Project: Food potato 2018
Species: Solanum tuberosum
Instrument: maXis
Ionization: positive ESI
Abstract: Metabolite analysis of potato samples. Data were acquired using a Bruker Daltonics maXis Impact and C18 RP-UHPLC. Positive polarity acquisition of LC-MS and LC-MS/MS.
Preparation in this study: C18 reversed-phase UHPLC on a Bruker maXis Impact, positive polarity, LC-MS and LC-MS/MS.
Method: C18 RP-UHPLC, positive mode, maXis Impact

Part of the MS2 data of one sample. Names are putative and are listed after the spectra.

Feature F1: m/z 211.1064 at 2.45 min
82.0652 (4, C5H8N+), 87.0438 (8, C4H7O2+), 94.0652 (8, C6H8N+), 103.0525 (3), 107.0710 (3), 108.0429 (3), 108.0793 (4), 121.0750 (2), 122.0956 (6, C8H12N+), 123.0898 (3), 130.0656 (2), 132.0802 (9, C9H10N+), 133.0694 (2), 134.0830 (2), 146.0844 (2), 150.0903 (100, C9H12NO+), 151.0928 (5), 152.0320 (3), 168.1000 (10, C9H14NO2+), 176.0687 (11, C10H10NO2+), 194.0810 (4, C10H12NO3+), 209.1615 (2)
Feature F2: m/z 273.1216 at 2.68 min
107.0480 (13, C7H7O+), 118.0518 (15), 121.0268 (11, C7H5O2+), 131.0485 (7, C9H7O+), 141.0679 (12, C11H9+), 149.0219 (42, C8H5O3+), 153.0164 (19), 155.0846 (10, C12H11+), 168.0751 (7), 169.0631 (11, C12H9O+), 182.0962 (14, C13H12N+), 184.0741 (7, C12H10NO+), 187.1212 (16, C12H15N2+), 197.0587 (19, C13H9O2+), 209.1061 (100, C14H13N2+), 210.1098 (13), 215.0676 (82, C13H11O3+), 216.0757 (11), 243.0644 (13), 253.0478 (10), 255.1104 (35, C15H15N2O2+), 271.0561 (17)
Feature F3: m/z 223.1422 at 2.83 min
80.0486 (5, C5H6N+), 81.0586 (5), 93.0581 (8), 95.0618 (4), 107.0607 (4), 108.0683 (27), 109.0759 (28, C6H9N2+), 120.0676 (19), 121.0749 (15, C7H9N2+), 122.0815 (10), 125.0458 (99), 133.0728 (5), 135.0901 (6, C8H11N2+), 147.0895 (27), 148.0982 (13), 149.1060 (22, C9H13N2+), 162.0898 (6, C10H12NO+), 166.0705 (6), 167.0799 (7, C8H11N2O2+), 177.1374 (79, C11H17N2+), 182.0842 (5), 223.1414 (100, C12H19N2O2+ (precursor))
Feature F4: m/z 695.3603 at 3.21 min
165.0529 (1), 221.1263 (2, C12H17N2O2+), 222.1103 (31), 223.1136 (4), 236.1256 (1), 293.1833 (17, C16H25N2O3+), 294.1867 (3), 457.2297 (3), 458.2327 (1), 474.2554 (2), 513.3027 (2), 514.3038 (1), 531.3137 (4), 532.3174 (1), 677.3489 (1), 678.3380 (1), 695.3603 (100, C37H51N4O9+ (precursor))

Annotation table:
F1 (211.1064): C10H15N2O3+; most likely C10H14N2O3 as [M+H]+. No structure assigned.
F2 (273.1216): Ion formula probably C15H17N2O3+. (p = 0.80)
F3 (223.1422): The ion is C12H19N2O2+. Class: Carboxylic acids and derivatives. (p = 1.00)
F4 (695.3603): C37H51N4O9+; most likely C37H50N4O9 as [M+H]+. No structure assigned. Class: Phenols.
Candidates for C37H50N4O9 [M+H]+, with the chance of each: NCCCN(CCCCN(CCCNC(=O)CCc1ccc(O)c(O)c1)C(=O)CCc1ccc(O)c(O)c1)C(=O)CCc1ccc(O)c(O)c1 0.19 | O=C(CCc1ccc(O)c(O)c1)NCCCNCCCCN(CCCNC(=O)CCc1ccc(O)c(O)c1)C(=O)CCc1ccc(O)c(O)c1 (in silico) 0.19 | something else 0.62
